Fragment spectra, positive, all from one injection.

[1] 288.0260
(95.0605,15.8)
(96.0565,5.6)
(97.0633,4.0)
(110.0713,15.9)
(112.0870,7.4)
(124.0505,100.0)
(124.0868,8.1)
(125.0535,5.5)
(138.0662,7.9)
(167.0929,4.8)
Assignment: Formula only (level 4): C13H9N3OS2, [M+H]+. RT 5.1 min.
Peaks:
  124.0505 = C5H6N3O+

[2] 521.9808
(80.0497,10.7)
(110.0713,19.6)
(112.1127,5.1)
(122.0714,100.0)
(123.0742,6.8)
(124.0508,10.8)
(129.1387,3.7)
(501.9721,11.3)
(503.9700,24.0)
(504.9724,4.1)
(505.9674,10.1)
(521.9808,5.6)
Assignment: C17H10BrFN7O7+ fits the precursor and fragments; [M+H]+ of C17H9BrFN7O7. Structure not assigned. RT 5.4 min.
Peaks:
  501.9721 = C17H9BrN7O7+ (HF lost)
  503.9700 = C17H8BrFN7O6+ (H2O lost)
  521.9808 = precursor

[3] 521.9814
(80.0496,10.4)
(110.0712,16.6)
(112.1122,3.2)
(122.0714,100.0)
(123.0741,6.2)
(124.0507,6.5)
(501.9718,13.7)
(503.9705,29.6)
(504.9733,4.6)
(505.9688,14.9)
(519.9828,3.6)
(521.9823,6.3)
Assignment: Formula C17H9BrFN7O7 ([M+H]+), rings plus double bonds: 16. No structure assigned. RT 5.4 min.
Peaks:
  501.9718 = C17H9BrN7O7+ (HF lost)
  503.9705 = C17H8BrFN7O6+ (H2O lost)
  521.9823 = precursor

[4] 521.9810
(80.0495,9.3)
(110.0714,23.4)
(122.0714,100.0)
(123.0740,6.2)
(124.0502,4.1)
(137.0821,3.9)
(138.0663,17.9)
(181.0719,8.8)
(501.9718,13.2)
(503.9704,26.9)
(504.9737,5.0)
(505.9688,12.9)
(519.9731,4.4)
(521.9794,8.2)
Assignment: Best formula C17H9BrFN7O7 as [M+H]+; not identified further. RT 5.5 min.
Peaks:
  124.0502 = C5H6N3O+
  501.9718 = C17H9BrN7O7+ (HF lost)
  503.9704 = C17H8BrFN7O6+ (H2O lost)

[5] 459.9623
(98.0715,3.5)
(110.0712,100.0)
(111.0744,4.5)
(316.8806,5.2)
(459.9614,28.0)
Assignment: Ion C14H16Br2N5O3+, likely [M+H]+ of C14H15Br2N5O3; structure open. (p = 0.95). RT 5.6 min.
Peaks:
  110.0712 = C5H8N3+
  316.8806 = C10H7Br2O2+
  459.9614 = precursor
Possible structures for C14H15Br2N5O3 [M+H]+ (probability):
  N=c1[nH]cc(CCNC(=O)C(Cc2cc(Br)c(O)c(Br)c2)=NO)[nH]1: 0.46
  something else: 0.54

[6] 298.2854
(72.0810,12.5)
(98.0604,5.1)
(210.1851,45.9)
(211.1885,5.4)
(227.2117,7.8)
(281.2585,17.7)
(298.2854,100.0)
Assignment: Ion C17H36N3O+, likely [M+H]+ of C17H35N3O; structure open. (p = 0.95). RT 5.6 min.
Peaks:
  72.0810 = C4H10N+
  98.0604 = C5H8NO+
  210.1851 = C13H24NO+ (C4H12N2 lost)
  227.2117 = C13H27N2O+ (C4H9N lost)
  281.2585 = C17H33N2O+ (NH3 lost)
  298.2854 = precursor

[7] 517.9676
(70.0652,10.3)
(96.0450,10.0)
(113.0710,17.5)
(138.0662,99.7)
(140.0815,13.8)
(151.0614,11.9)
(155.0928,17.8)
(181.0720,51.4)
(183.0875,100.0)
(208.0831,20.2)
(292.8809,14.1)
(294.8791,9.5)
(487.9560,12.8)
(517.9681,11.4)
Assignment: Ion C16H18Br2N5O5+, likely [M+H]+ of C16H17Br2N5O5; structure open. (p = 0.95). RT 5.6 min.
Peaks:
  70.0652 = C4H8N+
  96.0450 = C5H6NO+
  113.0710 = C5H9N2O+
  138.0662 = C6H8N3O+
  140.0815 = C6H10N3O+
  151.0614 = C6H7N4O+
  155.0928 = C6H11N4O+
  181.0720 = C7H9N4O2+
  183.0875 = C7H11N4O2+
  208.0831 = C8H10N5O2+
  292.8809 = C8H7Br2O2+
  487.9560 = C15H16Br2N5O4+ (CH2O lost)
  517.9681 = precursor
Possible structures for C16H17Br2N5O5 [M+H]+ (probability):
  COC1=C(Br)C(=O)C2(C=C1Br)CC(C(=O)NCCCC1NC(N)=NC1=O)=NO2 (in silico): 0.15
  something else: 0.85

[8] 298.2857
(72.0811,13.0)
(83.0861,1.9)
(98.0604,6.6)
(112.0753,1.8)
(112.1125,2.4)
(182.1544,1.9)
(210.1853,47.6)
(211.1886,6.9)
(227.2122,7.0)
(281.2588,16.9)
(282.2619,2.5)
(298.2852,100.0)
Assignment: Ion C17H36N3O+, likely [M+H]+ of C17H35N3O; structure open. (p = 0.95). RT 5.7 min.
Peaks:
  72.0811 = C4H10N+
  98.0604 = C5H8NO+
  112.1125 = C7H14N+
  210.1853 = C13H24NO+ (C4H12N2 lost)
  227.2122 = C13H27N2O+ (C4H9N lost)
  281.2588 = C17H33N2O+ (NH3 lost)
  298.2852 = precursor

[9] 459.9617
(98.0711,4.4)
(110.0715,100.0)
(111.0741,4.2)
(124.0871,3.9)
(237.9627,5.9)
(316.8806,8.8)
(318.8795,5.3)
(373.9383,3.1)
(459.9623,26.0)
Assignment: Ion C14H16Br2N5O3+, likely [M+H]+ of C14H15Br2N5O3; structure open. (p = 0.94). RT 5.7 min.
Peaks:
  98.0711 = C4H8N3+
  110.0715 = C5H8N3+
  316.8806 = C10H7Br2O2+
  459.9623 = precursor
Possible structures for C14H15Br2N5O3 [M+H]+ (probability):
  N=c1[nH]cc(CCNC(=O)C(Cc2cc(Br)c(O)c(Br)c2)=NO)[nH]1: 0.46
  something else: 0.54

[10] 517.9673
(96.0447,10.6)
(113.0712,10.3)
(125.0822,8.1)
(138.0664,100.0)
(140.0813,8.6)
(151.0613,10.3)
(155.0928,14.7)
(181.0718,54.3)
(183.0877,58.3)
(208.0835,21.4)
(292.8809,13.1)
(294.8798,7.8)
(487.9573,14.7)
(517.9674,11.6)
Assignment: Ion C16H18Br2N5O5+, likely [M+H]+ of C16H17Br2N5O5; structure open. (p = 0.95). RT 5.7 min.
Peaks:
  96.0447 = C5H6NO+
  113.0712 = C5H9N2O+
  125.0822 = C5H9N4+
  138.0664 = C6H8N3O+
  140.0813 = C6H10N3O+
  151.0613 = C6H7N4O+
  155.0928 = C6H11N4O+
  181.0718 = C7H9N4O2+
  183.0877 = C7H11N4O2+
  208.0835 = C10H12N2O3+•
  292.8809 = C8H7Br2O2+
  294.8798 = C4H9Br2O5+
  487.9573 = C15H16Br2N5O4+ (CH2O lost)
  517.9674 = precursor
Possible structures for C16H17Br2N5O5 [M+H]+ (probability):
  COC1=C(Br)C(=O)C2(C=C1Br)CC(C(=O)NCCCC1NC(N)=NC1=O)=NO2 (in silico): 0.15
  something else: 0.85

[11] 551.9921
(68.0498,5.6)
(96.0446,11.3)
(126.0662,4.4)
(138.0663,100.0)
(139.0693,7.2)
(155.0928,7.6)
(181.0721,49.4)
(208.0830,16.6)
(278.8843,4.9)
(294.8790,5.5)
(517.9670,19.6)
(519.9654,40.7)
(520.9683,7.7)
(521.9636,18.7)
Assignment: C18H12BrFN7O8+ fits the precursor and fragments; [M+H]+ of C18H11BrFN7O8. Structure not assigned. RT 5.9 min.
Peaks:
  68.0498 = C4H6N+
  517.9670 = C17H9BrN7O8+ (CH3F lost)
  519.9654 = C17H8BrFN7O7+ (CH4O lost)

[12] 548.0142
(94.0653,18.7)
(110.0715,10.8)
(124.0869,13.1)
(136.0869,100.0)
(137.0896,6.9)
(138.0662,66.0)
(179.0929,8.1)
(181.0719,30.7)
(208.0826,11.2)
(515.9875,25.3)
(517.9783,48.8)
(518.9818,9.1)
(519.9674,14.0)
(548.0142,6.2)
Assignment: Ion C18H24Br2N5O5+, likely [M+H]+ of C18H23Br2N5O5; structure open. (p = 0.92). RT 5.9 min.
Peaks:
  94.0653 = C6H8N+
  110.0715 = C5H8N3+
  124.0869 = C6H10N3+
  136.0869 = C7H10N3+
  138.0662 = C6H8N3O+
  179.0929 = C8H11N4O+
  181.0719 = C7H9N4O2+
  208.0826 = C8H10N5O2+
  515.9875 = C17H20Br2N5O4+ (CH4O lost)
  517.9783 = C17H20Br2N4O5+•
  548.0142 = precursor

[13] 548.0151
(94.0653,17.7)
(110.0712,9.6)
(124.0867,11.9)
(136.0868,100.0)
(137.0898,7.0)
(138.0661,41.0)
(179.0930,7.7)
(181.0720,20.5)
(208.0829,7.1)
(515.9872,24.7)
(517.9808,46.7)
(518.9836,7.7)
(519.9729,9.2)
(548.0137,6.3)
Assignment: Ion C18H24Br2N5O5+, likely [M+H]+ of C18H23Br2N5O5; structure open. (p = 0.92). RT 6.0 min.
Peaks:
  94.0653 = C6H8N+
  110.0712 = C5H8N3+
  124.0867 = C6H10N3+
  136.0868 = C7H10N3+
  138.0661 = C6H8N3O+
  179.0930 = C8H11N4O+
  181.0720 = C7H9N4O2+
  208.0829 = C8H10N5O2+
  515.9872 = C17H20Br2N5O4+ (CH4O lost)
  548.0137 = precursor

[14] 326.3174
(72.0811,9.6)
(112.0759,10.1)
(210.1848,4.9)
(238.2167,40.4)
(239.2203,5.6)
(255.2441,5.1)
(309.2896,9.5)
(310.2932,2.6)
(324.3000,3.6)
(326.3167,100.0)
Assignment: Ion C19H40N3O+, likely [M+H]+ of C19H39N3O; structure open. (p = 0.94). RT 6.3 min.
Peaks:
  72.0811 = C4H10N+
  112.0759 = C6H10NO+
  210.1848 = C13H24NO+
  238.2167 = C15H28NO+ (C4H12N2 lost)
  309.2896 = C19H37N2O+ (NH3 lost)
  326.3167 = precursor

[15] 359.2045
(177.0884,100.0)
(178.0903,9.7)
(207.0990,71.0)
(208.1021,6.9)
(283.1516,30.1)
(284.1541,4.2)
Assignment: The ion is C14H27N6O5+. (p = 0.97). RT 6.6 min.
Peaks:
  177.0884 = C7H9N6+
  207.0990 = C10H13N3O2+•
  283.1516 = C11H19N6O3+ (C3H8O2 lost)
Possible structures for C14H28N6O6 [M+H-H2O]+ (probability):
  COCN(CO)c1nc(N(COC)COC)nc(N(COC)COC)n1: 0.30
  something else: 0.70

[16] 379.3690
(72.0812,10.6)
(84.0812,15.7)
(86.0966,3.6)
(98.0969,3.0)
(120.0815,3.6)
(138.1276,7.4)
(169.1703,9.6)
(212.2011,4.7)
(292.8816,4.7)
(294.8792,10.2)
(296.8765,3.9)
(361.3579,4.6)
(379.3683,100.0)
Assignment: The ion is C24H47N2O+. (p = 0.99). RT 7.0 min.
Peaks:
  72.0812 = C4H10N+
  84.0812 = C5H10N+
  86.0966 = C5H12N+
  98.0969 = C6H12N+
  120.0815 = C8H10N+
  138.1276 = C9H16N+
  169.1703 = C10H21N2+
  212.2011 = C13H26NO+
  361.3579 = C24H45N2+ (H2O lost)
  379.3683 = precursor

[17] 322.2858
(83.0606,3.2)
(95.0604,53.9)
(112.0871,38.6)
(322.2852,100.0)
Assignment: Ion C19H36N3O+, likely [M+H]+ of C19H35N3O; structure open. Class: Fatty Acyls. (p = 1.00). RT 8.5 min.
Peaks:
  83.0606 = C4H7N2+
  95.0604 = C5H7N2+
  112.0871 = C5H10N3+
  322.2852 = precursor
Possible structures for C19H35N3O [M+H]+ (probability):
  histamine-C14:0, CCCCCCCCCCCCCC(=O)NCCc1ncc[nH]1: 0.17
  something else: 0.83

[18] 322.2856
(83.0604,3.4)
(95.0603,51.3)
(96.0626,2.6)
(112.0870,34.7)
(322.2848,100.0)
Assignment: Ion C19H36N3O+, likely [M+H]+ of C19H35N3O; structure open. (p = 1.00). RT 8.5 min.
Peaks:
  83.0604 = C4H7N2+
  95.0603 = C5H7N2+
  112.0870 = C5H10N3+
  322.2848 = precursor
Possible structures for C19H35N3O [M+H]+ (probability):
  histamine-C14:0, CCCCCCCCCCCCCC(=O)NCCc1ncc[nH]1: 0.17
  something else: 0.83

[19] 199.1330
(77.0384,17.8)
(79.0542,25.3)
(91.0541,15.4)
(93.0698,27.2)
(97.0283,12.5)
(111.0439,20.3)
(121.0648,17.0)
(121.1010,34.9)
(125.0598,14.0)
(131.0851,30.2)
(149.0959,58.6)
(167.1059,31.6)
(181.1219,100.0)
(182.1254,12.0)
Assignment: The ion is C11H19O3+. (p = 1.00). RT 8.5 min.
Peaks:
  77.0384 = C6H5+
  79.0542 = C6H7+
  91.0541 = C7H7+
  93.0698 = C7H9+
  97.0283 = C5H5O2+
  111.0439 = C6H7O2+ (C5H12O lost)
  121.0648 = C8H9O+ (C3H10O2 lost)
  121.1010 = C9H13+ (C2H6O3 lost)
  125.0598 = C7H9O2+ (C4H10O lost)
  131.0851 = C10H11+ (CH8O3 lost)
  149.0959 = C10H13O+ (CH6O2 lost)
  167.1059 = C10H15O2+ (CH4O lost)
  181.1219 = C11H17O2+ (H2O lost)

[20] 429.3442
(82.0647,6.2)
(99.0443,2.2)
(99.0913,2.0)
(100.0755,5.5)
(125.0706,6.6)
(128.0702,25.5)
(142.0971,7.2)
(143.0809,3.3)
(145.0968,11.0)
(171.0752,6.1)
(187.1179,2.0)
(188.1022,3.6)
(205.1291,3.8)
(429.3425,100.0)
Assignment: Ion C22H45N4O4+, likely [M+H]+ of C22H44N4O4; structure open. Class: Carboxylic acids and derivatives. (p = 0.96). RT 8.5 min.
Peaks:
  82.0647 = C5H8N+
  99.0443 = C5H7O2+
  99.0913 = C5H11N2+
  100.0755 = C5H10NO+
  125.0706 = C6H9N2O+
  128.0702 = C6H10NO2+
  142.0971 = C6H12N3O+
  143.0809 = C6H11N2O2+
  145.0968 = C6H13N2O2+
  171.0752 = C7H11N2O3+
  187.1179 = C7H15N4O2+
  188.1022 = C7H14N3O3+
  205.1291 = C7H17N4O3+
  429.3425 = precursor

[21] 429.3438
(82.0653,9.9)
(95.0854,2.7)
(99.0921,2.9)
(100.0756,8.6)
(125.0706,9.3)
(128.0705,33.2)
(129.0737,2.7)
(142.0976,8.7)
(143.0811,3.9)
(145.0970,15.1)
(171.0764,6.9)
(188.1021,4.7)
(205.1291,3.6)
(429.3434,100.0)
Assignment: Ion C22H45N4O4+, likely [M+H]+ of C22H44N4O4; structure open. Class: Carboxylic acids and derivatives. (p = 0.96). RT 8.5 min.
Peaks:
  82.0653 = C5H8N+
  95.0854 = C7H11+
  99.0921 = C5H11N2+
  100.0756 = C5H10NO+
  125.0706 = C6H9N2O+
  128.0705 = C6H10NO2+
  142.0976 = C6H12N3O+
  143.0811 = C6H11N2O2+
  145.0970 = C6H13N2O2+
  171.0764 = C7H11N2O3+
  188.1021 = C7H14N3O3+
  205.1291 = C7H17N4O3+
  429.3434 = precursor

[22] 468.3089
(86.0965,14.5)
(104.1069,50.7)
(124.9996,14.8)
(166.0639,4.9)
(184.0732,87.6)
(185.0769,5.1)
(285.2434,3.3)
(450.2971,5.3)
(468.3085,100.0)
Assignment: LPC 14:0, C22H46NO7P, [M+H]+; lysophosphatidylcholine by its class-specific fragments. RT 8.6 min.
Peaks:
  86.0965 = C5H12N+
  104.1069 = C5H14NO+
  124.9996 = C2H6O4P+
  166.0639 = C12H8N+
  184.0732 = C5H15NO4P+
  450.2971 = C22H45NO6P+ (H2O lost)
  468.3085 = precursor

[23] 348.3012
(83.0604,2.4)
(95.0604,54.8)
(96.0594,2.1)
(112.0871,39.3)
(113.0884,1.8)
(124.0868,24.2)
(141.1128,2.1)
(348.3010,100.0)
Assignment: Ion C21H38N3O+, likely [M+H]+ of C21H37N3O; structure open. (p = 0.91). RT 8.7 min.
Peaks:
  83.0604 = C4H7N2+
  95.0604 = C5H7N2+
  112.0871 = C5H10N3+
  124.0868 = C6H10N3+
  348.3010 = precursor

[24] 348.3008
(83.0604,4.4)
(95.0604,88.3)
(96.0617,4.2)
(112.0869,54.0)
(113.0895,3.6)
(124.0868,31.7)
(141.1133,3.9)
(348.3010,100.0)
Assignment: Ion C21H38N3O+, likely [M+H]+ of C21H37N3O; structure open. (p = 0.91). RT 8.8 min.
Peaks:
  83.0604 = C4H7N2+
  95.0604 = C5H7N2+
  112.0869 = C5H10N3+
  124.0868 = C6H10N3+
  348.3010 = precursor

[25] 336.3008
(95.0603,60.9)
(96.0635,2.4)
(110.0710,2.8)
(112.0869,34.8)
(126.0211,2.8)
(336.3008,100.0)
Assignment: Ion C20H38N3O+, likely [M+H]+ of C20H37N3O; structure open. Class: Fatty Acyls. (p = 1.00). RT 8.8 min.
Peaks:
  95.0603 = C5H7N2+
  110.0710 = C5H8N3+
  112.0869 = C5H10N3+
  336.3008 = precursor

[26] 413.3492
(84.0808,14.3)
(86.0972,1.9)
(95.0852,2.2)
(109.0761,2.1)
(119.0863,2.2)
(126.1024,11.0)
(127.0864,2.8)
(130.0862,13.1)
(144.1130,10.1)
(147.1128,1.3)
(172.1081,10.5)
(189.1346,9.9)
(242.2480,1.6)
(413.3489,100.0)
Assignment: Ion C22H45N4O3+, likely [M+H]+ of C22H44N4O3; structure open. (p = 0.99). RT 8.8 min.
Peaks:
  84.0808 = C5H10N+
  86.0972 = C5H12N+
  95.0852 = C7H11+
  109.0761 = C6H9N2+
  119.0863 = C9H11+
  126.1024 = C6H12N3+
  127.0864 = C6H11N2O+
  130.0862 = C6H12NO2+
  144.1130 = C6H14N3O+
  147.1128 = C6H15N2O2+
  172.1081 = C7H14N3O2+
  189.1346 = C7H17N4O2+
  242.2480 = C15H32NO+
  413.3489 = precursor
Possible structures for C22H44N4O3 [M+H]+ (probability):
  CCCCCCCCCCCCCCC(=O)NC(CCCCN=C(N)N)C(=O)O (in silico): 0.23
  something else: 0.77

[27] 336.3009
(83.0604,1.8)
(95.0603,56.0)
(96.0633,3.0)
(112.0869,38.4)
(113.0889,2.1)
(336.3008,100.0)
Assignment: Ion C20H38N3O+, likely [M+H]+ of C20H37N3O; structure open. (p = 1.00). RT 8.8 min.
Peaks:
  95.0603 = C5H7N2+
  112.0869 = C5H10N3+
  336.3008 = precursor

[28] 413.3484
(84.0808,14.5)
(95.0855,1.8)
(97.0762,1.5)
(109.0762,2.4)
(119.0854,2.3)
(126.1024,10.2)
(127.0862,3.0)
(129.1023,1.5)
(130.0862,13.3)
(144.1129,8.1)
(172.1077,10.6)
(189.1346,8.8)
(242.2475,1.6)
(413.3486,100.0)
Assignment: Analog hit: Arg-C15:0 | CCCCCCCCCCCCCCC(=O)NC(CCCNC(=N)N)C(=O)O | [M+H]+ | delta +14.0157 | +CH2. Likely C22H44N4O3, observed as [M+H]+. The scaffold is a hypothesis. RT 8.8 min.
Peaks:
  84.0808 = C5H10N+
  95.0855 = C7H11+
  97.0762 = C5H9N2+
  109.0762 = C6H9N2+
  126.1024 = C6H12N3+
  127.0862 = C6H11N2O+
  129.1023 = C6H13N2O+
  130.0862 = C6H12NO2+
  144.1129 = C6H14N3O+
  172.1077 = C7H14N3O2+
  189.1346 = C7H17N4O2+
  242.2475 = C15H32NO+
  413.3486 = precursor

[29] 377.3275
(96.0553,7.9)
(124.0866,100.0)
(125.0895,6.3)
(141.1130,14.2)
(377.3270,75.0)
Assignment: Ion C22H41N4O+, likely [M+H]+ of C22H40N4O; structure open. (p = 0.98). RT 9.1 min.
Peaks:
  96.0553 = C4H6N3+
  124.0866 = C6H10N3+
  141.1130 = C6H13N4+
  377.3270 = precursor
Possible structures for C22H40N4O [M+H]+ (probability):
  CCCCCCC=CCCCCCCCC(=O)NCCCc1cnc(N)[nH]1 (in silico): 0.21
  something else: 0.79

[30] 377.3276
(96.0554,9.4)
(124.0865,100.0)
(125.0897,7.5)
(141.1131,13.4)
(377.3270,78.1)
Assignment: Ion C22H41N4O+, likely [M+H]+ of C22H40N4O; structure open. (p = 0.98). RT 9.1 min.
Peaks:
  96.0554 = C4H6N3+
  124.0865 = C6H10N3+
  141.1131 = C6H13N4+
  377.3270 = precursor
Possible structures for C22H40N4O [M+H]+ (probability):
  CCCCCCC=CCCCCCCCC(=O)NCCCc1cnc(N)[nH]1 (in silico): 0.21
  something else: 0.79

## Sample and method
Sample origin: Iotrochota (sponge)
This injection: material: frozen sponge tissue; setting: Solomon Islands; method: C18 reversed phase, positive ESI, Bruker ImpactII Qq-TOF; extract: dichloromethane-methanol (1:1)
Data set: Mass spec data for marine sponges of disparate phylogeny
Keywords: Marine sponge, Natural products
